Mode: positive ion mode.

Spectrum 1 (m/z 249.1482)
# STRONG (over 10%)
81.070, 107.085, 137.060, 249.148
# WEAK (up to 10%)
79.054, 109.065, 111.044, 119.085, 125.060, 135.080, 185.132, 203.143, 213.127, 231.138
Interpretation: Ion formula C15H21O3+; adduct and structure open. RT = 4.5 min.
Annotated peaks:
79.054 = C6H7+ loss of C9H14O3
81.070 = C6H9+ loss of C9H12O3
107.085 = C8H11+ loss of C7H10O3
109.065 = C7H9O+ loss of C8H12O2
111.044 = C6H7O2+ loss of C9H14O
119.085 = C9H11+ loss of C6H10O3
125.060 = C7H9O2+ loss of C8H12O
135.080 = C9H11O+ loss of C6H10O2
137.060 = C8H9O2+ loss of C7H12O
185.132 = C14H17+ loss of CH2O2 + H2O
203.143 = C14H19O+ loss of CH2O2
213.127 = C15H17O+ loss of 2 H2O
231.138 = C15H19O2+ loss of H2O
249.148 = C15H21O3+ precursor

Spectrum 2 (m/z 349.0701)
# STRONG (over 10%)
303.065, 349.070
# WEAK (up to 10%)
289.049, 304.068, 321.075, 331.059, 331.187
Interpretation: Ion C20H13O6+, likely [M+H]+ of C20H12O6; structure open. RT = 4.2 min.
Annotated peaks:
303.065 = C19H11O4+ loss of CH2O2
321.075 = C19H13O5+ loss of CO
331.059 = C20H11O5+ loss of H2O
349.070 = C20H13O6+ precursor
Possible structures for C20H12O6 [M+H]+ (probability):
O=c1ccc2c3c4c(c(O)cc3c3ccc(O)c1c3-2)C(O)C1OC1C=4O 0.18
Daldinone B, O=C1C(O)c2c(O)cc3c(c2C2OC12)-c1ccc(O)c2c(O)ccc-3c12 0.04
Altertoxin III, O=C1c2c(O)ccc3c2C(c2ccc(O)c4c2C3C2OC2C4=O)C2OC12 0.04
O=C1c2c(O)ccc3c2C(C2OC12)C1c2c-3ccc(O)c2C(=O)C2OC21 (in silico) 0.04
none of these 0.70

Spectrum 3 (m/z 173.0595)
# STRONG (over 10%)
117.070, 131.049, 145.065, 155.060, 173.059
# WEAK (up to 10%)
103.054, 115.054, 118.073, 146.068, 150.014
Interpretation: Ion formula C11H9O2+; adduct and structure open. RT = 4.3 min.
Annotated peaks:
103.054 = C8H7+ loss of C3H2O2
115.054 = C9H7+ loss of C2H2O2
117.070 = C9H9+ loss of C2O2
131.049 = C9H7O+ loss of C2H2O
145.065 = C10H9O+ loss of CO
173.059 = C11H9O2+ precursor

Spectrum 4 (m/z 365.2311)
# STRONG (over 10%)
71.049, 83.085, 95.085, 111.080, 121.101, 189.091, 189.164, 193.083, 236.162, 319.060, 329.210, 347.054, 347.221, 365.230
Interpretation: Best ion formula, uncertain: C21H33O5+. RT = 4.5 min.
Annotated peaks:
71.049 = C4H7O+
83.085 = C6H11+
95.085 = C7H11+
111.080 = C7H11O+
189.091 = C12H13O2+ loss of C9H20O3
189.164 = C14H21+ loss of C7H12O5
329.210 = C21H29O3+ loss of 2 H2O
347.221 = C21H31O4+ loss of H2O
365.230 = C21H33O5+ precursor

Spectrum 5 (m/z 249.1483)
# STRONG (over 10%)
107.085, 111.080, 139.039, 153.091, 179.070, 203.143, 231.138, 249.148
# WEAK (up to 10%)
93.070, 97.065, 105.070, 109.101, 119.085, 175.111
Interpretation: Ion formula C15H21O3+; adduct and structure open. RT = 4.1 min.
Annotated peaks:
93.070 = C7H9+ loss of C8H12O3
97.065 = C6H9O+ loss of C9H12O2
105.070 = C8H9+ loss of C7H12O3
107.085 = C8H11+ loss of C7H10O3
109.101 = C8H13+ loss of C7H8O3
111.080 = C7H11O+ loss of C8H10O2
119.085 = C9H11+ loss of C6H10O3
139.039 = C7H7O3+ loss of C8H14
153.091 = C9H13O2+ loss of C6H8O
175.111 = C12H15O+ loss of C3H6O2
179.070 = C10H11O3+ loss of C5H10
203.143 = C14H19O+ loss of CH2O2
231.138 = C15H19O2+ loss of H2O
249.148 = C15H21O3+ precursor

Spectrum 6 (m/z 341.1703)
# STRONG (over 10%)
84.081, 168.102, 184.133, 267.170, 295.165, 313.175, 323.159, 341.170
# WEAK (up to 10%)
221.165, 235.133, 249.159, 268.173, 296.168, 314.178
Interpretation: Ion C16H25N2O6+, likely [M+H]+ of C16H24N2O6; structure open. RT = 4.1 min.
Annotated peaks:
84.081 = C5H10N+
168.102 = C9H14NO2+ loss of C7H11NO4
184.133 = C10H18NO2+ loss of C6H7NO4
221.165 = C13H21N2O+ loss of C3H4O5
235.133 = C14H19O3+ loss of C2H6N2O3
249.159 = C14H21N2O2+ loss of C2H4O4
267.170 = C14H23N2O3+ loss of C2H2O3
295.165 = C15H23N2O4+ loss of CH2O2
313.175 = C15H25N2O5+ loss of CO
323.159 = C16H23N2O5+ loss of H2O
341.170 = C16H25N2O6+ precursor

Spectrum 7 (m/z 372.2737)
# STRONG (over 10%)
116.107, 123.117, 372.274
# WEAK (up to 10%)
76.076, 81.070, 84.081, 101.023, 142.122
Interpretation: Ion C20H38NO5+, likely [M+H]+ of C20H37NO5; structure open. RT = 4.2 min.
Annotated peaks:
76.076 = C3H10NO+
81.070 = C6H9+
84.081 = C5H10N+
101.023 = C4H5O3+
116.107 = C6H14NO+
142.122 = C8H16NO+
372.274 = C20H38NO5+ precursor
Possible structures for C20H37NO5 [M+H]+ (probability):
CCOC(=O)CCCCC(=O)OC1CC(C)(C)N(CCOC)C(C)(C)C1 (in silico) 0.13
none of these 0.87

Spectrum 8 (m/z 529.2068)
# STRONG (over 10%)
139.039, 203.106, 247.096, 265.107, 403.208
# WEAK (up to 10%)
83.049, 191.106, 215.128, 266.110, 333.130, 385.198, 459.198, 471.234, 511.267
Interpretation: Ion formula C28H33O10+; adduct and structure open. RT = 4.3 min.
Annotated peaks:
83.049 = C5H7O+
139.039 = C7H7O3+
191.106 = C12H15O2+
203.106 = C13H15O2+
215.128 = C11H19O4+
247.096 = C14H15O4+
265.107 = C14H17O5+

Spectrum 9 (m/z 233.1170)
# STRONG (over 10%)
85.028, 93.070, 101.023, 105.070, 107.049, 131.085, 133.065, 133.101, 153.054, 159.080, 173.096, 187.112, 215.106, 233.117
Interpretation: Ion formula C14H17O3+; adduct and structure open. RT = 4.3 min.
Annotated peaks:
85.028 = C4H5O2+ loss of C10H12O
93.070 = C7H9+ loss of C7H8O3
101.023 = C4H5O3+ loss of C10H12
105.070 = C8H9+ loss of C6H8O3
107.049 = C7H7O+ loss of C7H10O2
131.085 = C10H11+ loss of C4H6O3
133.065 = C9H9O+ loss of C5H8O2
133.101 = C10H13+ loss of C4H4O3
153.054 = C8H9O3+ loss of C6H8
159.080 = C11H11O+ loss of C3H6O2
173.096 = C12H13O+ loss of C2H4O2
187.112 = C13H15O+ loss of CH2O2
215.106 = C14H15O2+ loss of H2O
233.117 = C14H17O3+ precursor

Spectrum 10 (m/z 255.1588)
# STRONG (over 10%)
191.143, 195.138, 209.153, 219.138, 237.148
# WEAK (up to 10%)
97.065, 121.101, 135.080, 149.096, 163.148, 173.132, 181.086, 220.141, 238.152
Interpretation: Ion C14H23O4+, likely [M+H]+ of C14H22O4; structure open. RT = 4.4 min.
Annotated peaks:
97.065 = C6H9O+ loss of C8H14O3
135.080 = C9H11O+ loss of C5H12O3
149.096 = C10H13O+ loss of C4H10O3
163.148 = C12H19+ loss of C2H4O4
173.132 = C13H17+ loss of CH6O4
181.086 = C10H13O3+ loss of C4H10O
191.143 = C13H19O+ loss of CH2O2 + H2O
195.138 = C12H19O2+ loss of C2H4O2
209.153 = C13H21O2+ loss of CH2O2
219.138 = C14H19O2+ loss of 2 H2O
237.148 = C14H21O3+ loss of H2O

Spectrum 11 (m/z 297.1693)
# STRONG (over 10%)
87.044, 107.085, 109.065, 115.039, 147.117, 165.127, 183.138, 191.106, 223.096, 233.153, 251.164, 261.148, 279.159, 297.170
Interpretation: Ion formula C16H25O5+; adduct and structure open. RT = 4.4 min.
Annotated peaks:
87.044 = C4H7O2+
107.085 = C8H11+ loss of C8H14O5
109.065 = C7H9O+ loss of C9H16O4
115.039 = C5H7O3+ loss of C11H18O2
147.117 = C11H15+ loss of C5H10O5
165.127 = C11H17O+ loss of C5H8O4
183.138 = C11H19O2+ loss of C5H6O3
191.106 = C12H15O2+ loss of C4H10O3
223.096 = C12H15O4+ loss of C4H10O
233.153 = C15H21O2+ loss of CH2O2 + H2O
251.164 = C15H23O3+ loss of CH2O2
261.148 = C16H21O3+ loss of 2 H2O
279.159 = C16H23O4+ loss of H2O
297.170 = C16H25O5+ precursor

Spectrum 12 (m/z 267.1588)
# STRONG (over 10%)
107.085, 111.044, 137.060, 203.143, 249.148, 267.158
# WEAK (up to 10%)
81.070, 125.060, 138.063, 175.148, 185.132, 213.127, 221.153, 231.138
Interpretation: Ion formula C15H23O4+; adduct and structure open. RT = 4.5 min.
Annotated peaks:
81.070 = C6H9+ loss of C9H14O4
107.085 = C8H11+ loss of C7H12O4
111.044 = C6H7O2+ loss of C9H16O2
125.060 = C7H9O2+ loss of C8H14O2
137.060 = C8H9O2+ loss of C7H14O2
175.148 = C13H19+ loss of C2H4O4
185.132 = C14H17+ loss of CH6O4
203.143 = C14H19O+ loss of CH2O2 + H2O
213.127 = C15H17O+ loss of 3 H2O
221.153 = C14H21O2+ loss of CH2O2
231.138 = C15H19O2+ loss of 2 H2O
249.148 = C15H21O3+ loss of H2O
267.158 = C15H23O4+ precursor

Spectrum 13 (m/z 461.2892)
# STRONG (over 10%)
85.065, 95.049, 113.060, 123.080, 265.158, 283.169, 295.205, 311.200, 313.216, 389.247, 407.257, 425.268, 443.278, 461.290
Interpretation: Ion formula C27H41O6+; adduct and structure open. RT = 4.3 min.
Annotated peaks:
85.065 = C5H9O+
95.049 = C6H7O+
113.060 = C6H9O2+
123.080 = C8H11O+
283.169 = C19H23O2+ loss of C8H18O4
295.205 = C21H27O+ loss of C6H14O5
311.200 = C21H27O2+ loss of C6H14O4
313.216 = C21H29O2+ loss of C6H12O4
389.247 = C27H33O2+ loss of H8O4
407.257 = C27H35O3+ loss of 3 H2O
425.268 = C27H37O4+ loss of 2 H2O
443.278 = C27H39O5+ loss of H2O
461.290 = C27H41O6+ precursor

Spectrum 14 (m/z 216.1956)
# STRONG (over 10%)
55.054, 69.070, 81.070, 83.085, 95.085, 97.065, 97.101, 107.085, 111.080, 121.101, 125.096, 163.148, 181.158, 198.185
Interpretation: Ion formula C12H26NO2+; adduct and structure open. RT = 4.2 min.
Annotated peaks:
55.054 = C4H7+ loss of C8H19NO2
69.070 = C5H9+ loss of C7H17NO2
81.070 = C6H9+ loss of C6H17NO2
83.085 = C6H11+ loss of C6H15NO2
95.085 = C7H11+ loss of C5H15NO2
97.065 = C6H9O+ loss of C6H17NO
97.101 = C7H13+ loss of C5H13NO2
107.085 = C8H11+ loss of C4H15NO2
111.080 = C7H11O+ loss of C5H15NO
163.148 = C12H19+ loss of 2 H2O + NH3
181.158 = C12H21O+ loss of H2O + NH3
198.185 = C12H24NO+ loss of H2O

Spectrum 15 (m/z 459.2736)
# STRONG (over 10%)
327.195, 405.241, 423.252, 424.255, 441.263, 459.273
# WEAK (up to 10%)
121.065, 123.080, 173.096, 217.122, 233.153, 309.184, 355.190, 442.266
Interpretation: Ion formula C27H39O6+; adduct and structure open. RT = 4.0 min.
Annotated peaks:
121.065 = C8H9O+
123.080 = C8H11O+
173.096 = C12H13O+
217.122 = C14H17O2+
233.153 = C15H21O2+
309.184 = C21H25O2+ loss of C6H14O4
327.195 = C21H27O3+ loss of C6H12O3
355.190 = C22H27O4+ loss of C5H12O2
405.241 = C27H33O3+ loss of 3 H2O
423.252 = C27H35O4+ loss of 2 H2O
441.263 = C27H37O5+ loss of H2O
459.273 = C27H39O6+ precursor

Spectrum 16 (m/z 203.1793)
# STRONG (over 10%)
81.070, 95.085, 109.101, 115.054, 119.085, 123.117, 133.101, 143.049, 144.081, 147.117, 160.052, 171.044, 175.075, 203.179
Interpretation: Ion formula C15H23+; adduct and structure open. RT = 4.5 min.
Annotated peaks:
81.070 = C6H9+ loss of C9H14
95.085 = C7H11+ loss of C8H12
109.101 = C8H13+ loss of C7H10
119.085 = C9H11+ loss of C6H12
133.101 = C10H13+ loss of C5H10
147.117 = C11H15+ loss of C4H8
203.179 = C15H23+ precursor

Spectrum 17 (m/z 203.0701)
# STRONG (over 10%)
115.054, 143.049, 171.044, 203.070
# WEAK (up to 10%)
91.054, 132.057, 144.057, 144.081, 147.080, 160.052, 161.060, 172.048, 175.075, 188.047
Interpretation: Ion formula C12H11O3+; adduct and structure open. RT = 4.4 min.
Annotated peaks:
91.054 = C7H7+ loss of C5H4O3
115.054 = C9H7+ loss of C3H4O3
143.049 = C10H7O+ loss of C2H4O2
147.080 = C10H11O+ loss of C2O2
160.052 = C10H8O2+•
161.060 = C10H9O2+ loss of C2H2O
171.044 = C11H7O2+ loss of CH4O
175.075 = C11H11O2+ loss of CO
188.047 = C11H8O3+•
203.070 = C12H11O3+ precursor

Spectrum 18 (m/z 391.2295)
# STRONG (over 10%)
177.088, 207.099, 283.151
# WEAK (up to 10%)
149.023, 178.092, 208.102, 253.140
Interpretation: Neutral formula C15H30N6O6 ([M+H]+); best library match Hexa(methoxymethyl)melamine, SMILES c1(N(COC)COC)nc(N(COC)COC)nc(N(COC)COC)n1. RT = 4.4 min.
Annotated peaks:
177.088 = C7H9N6+
207.099 = C8H11N6O+ loss of C7H20O5

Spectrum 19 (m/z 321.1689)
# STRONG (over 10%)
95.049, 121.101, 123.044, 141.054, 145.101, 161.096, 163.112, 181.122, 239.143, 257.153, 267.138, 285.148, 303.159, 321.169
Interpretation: Ion C18H25O5+, likely [M+H]+ of C18H24O5; structure open. RT = 4.5 min.
Annotated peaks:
95.049 = C6H7O+
123.044 = C7H7O2+ loss of C11H18O3
141.054 = C7H9O3+ loss of C11H16O2
145.101 = C11H13+ loss of C7H12O5
161.096 = C11H13O+ loss of C7H12O4
163.112 = C11H15O+ loss of C7H10O4
181.122 = C11H17O2+ loss of C7H8O3
239.143 = C17H19O+ loss of CH6O4
257.153 = C17H21O2+ loss of CH2O2 + H2O
267.138 = C18H19O2+ loss of 3 H2O
285.148 = C18H21O3+ loss of 2 H2O
303.159 = C18H23O4+ loss of H2O
321.169 = C18H25O5+ precursor
Possible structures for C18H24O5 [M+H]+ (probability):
CC12CCC3C(CCC4(O)C(O)C(=O)C=CC34O)C1CCC2=O 0.04
Tricycloalternarene L, CC(CCC(=O)O)C1=CCC2(C)OC3=C(CC12)C(=O)CCC3O 0.03
Tricycloalternarene a, CC(CCC(=O)O)C1=CCC2(C)OC3=C(CC12)C(=O)C(O)CC3 0.03
none of these 0.90

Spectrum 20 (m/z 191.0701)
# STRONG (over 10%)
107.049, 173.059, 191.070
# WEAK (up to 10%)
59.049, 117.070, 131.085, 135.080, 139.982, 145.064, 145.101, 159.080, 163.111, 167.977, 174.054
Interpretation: Ion formula C11H11O3+; adduct and structure open. May be an in-source fragment. RT = 4.3 min.
Annotated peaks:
59.049 = C3H7O+ loss of C8H4O2
107.049 = C7H7O+ loss of C4H4O2
117.070 = C9H9+ loss of C2H2O3
135.080 = C9H11O+ loss of C2O2
145.064 = C10H9O+ loss of CH2O2
173.059 = C11H9O2+ loss of H2O
191.070 = C11H11O3+ precursor

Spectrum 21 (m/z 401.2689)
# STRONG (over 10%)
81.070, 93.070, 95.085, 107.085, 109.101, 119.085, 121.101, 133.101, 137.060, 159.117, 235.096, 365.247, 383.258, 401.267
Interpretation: Ion formula C25H37O4+; adduct and structure open. RT = 4.2 min.
Annotated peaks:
81.070 = C6H9+
93.070 = C7H9+
95.085 = C7H11+
107.085 = C8H11+
109.101 = C8H13+
119.085 = C9H11+
133.101 = C10H13+
137.060 = C8H9O2+
159.117 = C12H15+
235.096 = C13H15O4+ loss of C12H22
365.247 = C25H33O2+ loss of 2 H2O
383.258 = C25H35O3+ loss of H2O
401.267 = C25H37O4+ precursor

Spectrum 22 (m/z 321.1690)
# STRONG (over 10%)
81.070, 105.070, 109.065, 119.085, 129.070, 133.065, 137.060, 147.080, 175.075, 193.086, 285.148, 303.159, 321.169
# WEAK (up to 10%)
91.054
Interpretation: Ion formula C18H25O5+; adduct and structure open. RT = 4.1 min.
Annotated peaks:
81.070 = C6H9+
91.054 = C7H7+
105.070 = C8H9+
109.065 = C7H9O+
119.085 = C9H11+
129.070 = C10H9+ loss of C8H16O5
133.065 = C9H9O+ loss of C9H16O4
137.060 = C8H9O2+ loss of C10H16O3
147.080 = C10H11O+ loss of C8H14O4
175.075 = C11H11O2+ loss of C7H14O3
193.086 = C11H13O3+ loss of C7H12O2
285.148 = C18H21O3+ loss of 2 H2O
303.159 = C18H23O4+ loss of H2O
321.169 = C18H25O5+ precursor

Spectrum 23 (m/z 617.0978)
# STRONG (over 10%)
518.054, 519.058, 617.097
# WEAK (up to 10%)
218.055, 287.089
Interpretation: No annotation. RT = 4.4 min

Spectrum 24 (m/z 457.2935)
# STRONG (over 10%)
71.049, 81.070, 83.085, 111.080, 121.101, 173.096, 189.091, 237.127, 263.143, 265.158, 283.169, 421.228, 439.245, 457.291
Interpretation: Ion formula C28H41O5+; adduct and structure open. RT = 4.2 min.
Annotated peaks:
71.049 = C4H7O+
81.070 = C6H9+
83.085 = C6H11+
111.080 = C7H11O+
173.096 = C12H13O+
189.091 = C12H13O2+
237.127 = C17H17O+
265.158 = C19H21O+ loss of C9H20O4
283.169 = C19H23O2+ loss of C9H18O3
457.291 = C28H41O5+ precursor

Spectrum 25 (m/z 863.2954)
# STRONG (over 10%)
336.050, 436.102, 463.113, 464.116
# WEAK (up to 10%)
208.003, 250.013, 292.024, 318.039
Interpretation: Unknown. RT = 4.0 min

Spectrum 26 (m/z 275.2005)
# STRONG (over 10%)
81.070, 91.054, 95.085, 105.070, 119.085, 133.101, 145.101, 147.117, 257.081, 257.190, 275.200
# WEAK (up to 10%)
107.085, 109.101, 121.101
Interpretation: Ion formula C18H27O2+; adduct and structure open. RT = 4.4 min.
Annotated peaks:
81.070 = C6H9+ loss of C12H18O2
91.054 = C7H7+ loss of C11H20O2
95.085 = C7H11+ loss of C11H16O2
105.070 = C8H9+ loss of C10H18O2
107.085 = C8H11+ loss of C10H16O2
109.101 = C8H13+ loss of C10H14O2
119.085 = C9H11+ loss of C9H16O2
133.101 = C10H13+ loss of C8H14O2
145.101 = C11H13+ loss of C7H14O2
147.117 = C11H15+ loss of C7H12O2
257.190 = C18H25O+ loss of H2O
275.200 = C18H27O2+ precursor

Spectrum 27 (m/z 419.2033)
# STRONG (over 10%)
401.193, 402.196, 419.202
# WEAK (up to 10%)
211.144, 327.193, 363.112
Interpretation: Ion C21H32NaO7+, likely [M+Na]+ of C21H32O7; structure open. RT = 4.3 min.
Annotated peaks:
327.193 = C19H28NaO3+ loss of C2H4O4
401.193 = C21H30NaO6+ loss of H2O
419.202 = C21H32NaO7+ precursor

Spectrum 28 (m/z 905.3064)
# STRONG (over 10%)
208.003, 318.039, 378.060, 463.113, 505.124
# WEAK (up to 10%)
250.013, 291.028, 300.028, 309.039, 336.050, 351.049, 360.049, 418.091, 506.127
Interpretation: No confident match or formula. RT = 4.4 min

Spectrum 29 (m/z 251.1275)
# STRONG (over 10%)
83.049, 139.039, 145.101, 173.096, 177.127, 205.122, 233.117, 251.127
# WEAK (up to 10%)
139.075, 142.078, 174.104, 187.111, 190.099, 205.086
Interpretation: Ion C14H19O4+, likely [M+H]+ of C14H18O4; structure open. RT = 4.2 min.
Annotated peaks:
83.049 = C5H7O+ loss of C9H12O3
139.039 = C7H7O3+ loss of C7H12O
139.075 = C8H11O2+ loss of C6H8O2
145.101 = C11H13+ loss of C3H6O4
173.096 = C12H13O+ loss of C2H6O3
177.127 = C12H17O+ loss of C2H2O3
187.111 = C13H15O+ loss of CH2O2 + H2O
205.086 = C12H13O3+ loss of C2H6O
205.122 = C13H17O2+ loss of CH2O2
233.117 = C14H17O3+ loss of H2O
251.127 = C14H19O4+ precursor

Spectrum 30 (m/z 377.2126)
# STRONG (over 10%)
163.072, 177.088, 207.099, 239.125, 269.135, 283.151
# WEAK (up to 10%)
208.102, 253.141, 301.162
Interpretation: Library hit: COCN(CO)c1nc(N(COC)COC)nc(N(COC)COC)n1; C14H28N6O6; [M+H]+. RT = 4.4 min.
Annotated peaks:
163.072 = C6H7N6+
177.088 = C7H9N6+
207.099 = C8H11N6O+ loss of C6H18O5
283.151 = C11H19N6O3+ loss of C3H10O3
301.162 = C11H21N6O4+ loss of C3H8O2

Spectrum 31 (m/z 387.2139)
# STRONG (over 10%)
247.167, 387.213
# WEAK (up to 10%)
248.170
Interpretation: Ion C21H32NaO5+, likely [M+Na]+ of C21H32O5; structure open. RT = 4.5 min.
Annotated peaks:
247.167 = C14H24NaO2+ loss of C7H8O3
387.213 = C21H32NaO5+ precursor
Possible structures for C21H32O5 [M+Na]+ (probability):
Talarolutin B, CC1CC(=O)C2=C(O1)OC1(C)CCC3C(C)(C)C(O)CC(O)C3(C)C1C2 0.22
Tricycloalternarene 6a, CC(CCC(O)C(C)(C)O)C1=CCC2(C)OC3=C(CC12)C(=O)CCC3O 0.11
Tricycloalternarene E, CC(CO)CCCC(C)C1=CCC2(C)OC3=C(CC12O)C(=O)C(O)CC3 0.11
Tricycloalternarene 6b, CC(CCC(O)C(C)(C)O)C1=CCC2(C)OC3=C(CC12)C(=O)C(O)CC3 0.08
none of these 0.48

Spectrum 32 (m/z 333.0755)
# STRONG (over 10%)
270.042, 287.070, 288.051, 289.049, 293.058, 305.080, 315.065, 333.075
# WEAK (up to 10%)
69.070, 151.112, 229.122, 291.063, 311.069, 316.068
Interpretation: Ion formula C20H13O5+; adduct and structure open. RT = 4.1 min.
Annotated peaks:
287.070 = C19H11O3+ loss of CH2O2
305.080 = C19H13O4+ loss of CO
315.065 = C20H11O4+ loss of H2O
333.075 = C20H13O5+ precursor
Possible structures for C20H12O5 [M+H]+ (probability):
O=C1CCC(O)=c2c1c(O)cc1c3ccc(O)c4c3-c(ccc4=O)c21 0.22
1,4,9-trihydroxy-1,2-dihydroperylene-3,10-dione, O=c1ccc2c3c(c4ccc(O)c5c(=O)ccc2c45)C(O)CC(O)=c13 0.20
Halenaquinone, CC12CCC(=O)c3coc(c31)C(=O)c1cc3c(cc12)C(=O)C=CC3=O 0.07
none of these 0.51

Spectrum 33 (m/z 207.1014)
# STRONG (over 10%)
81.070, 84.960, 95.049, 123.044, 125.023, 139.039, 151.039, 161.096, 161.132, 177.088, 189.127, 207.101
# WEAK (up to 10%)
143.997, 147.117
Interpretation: Ion formula C12H15O3+; adduct and structure open. RT = 4.0 min.
Annotated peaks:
81.070 = C6H9+ loss of C6H6O3
95.049 = C6H7O+ loss of C6H8O2
123.044 = C7H7O2+ loss of C5H8O
125.023 = C6H5O3+ loss of C6H10
139.039 = C7H7O3+ loss of C5H8
151.039 = C8H7O3+ loss of C4H8
161.096 = C11H13O+ loss of CH2O2
207.101 = C12H15O3+ precursor

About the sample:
Sample origin: Alternaria
Instrument: Q Exactive
Preparation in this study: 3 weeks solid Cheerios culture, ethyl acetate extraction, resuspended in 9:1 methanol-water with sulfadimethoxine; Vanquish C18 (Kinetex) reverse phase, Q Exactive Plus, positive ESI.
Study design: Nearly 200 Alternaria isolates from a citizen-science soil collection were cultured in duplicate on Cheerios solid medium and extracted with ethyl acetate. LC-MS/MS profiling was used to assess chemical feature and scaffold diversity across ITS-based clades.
Extract: ethyl acetate
Material: fungal culture extract
Method: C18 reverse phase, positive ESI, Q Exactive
Time: 3 weeks
Project: Chemical and Genetic Fungal Diversity
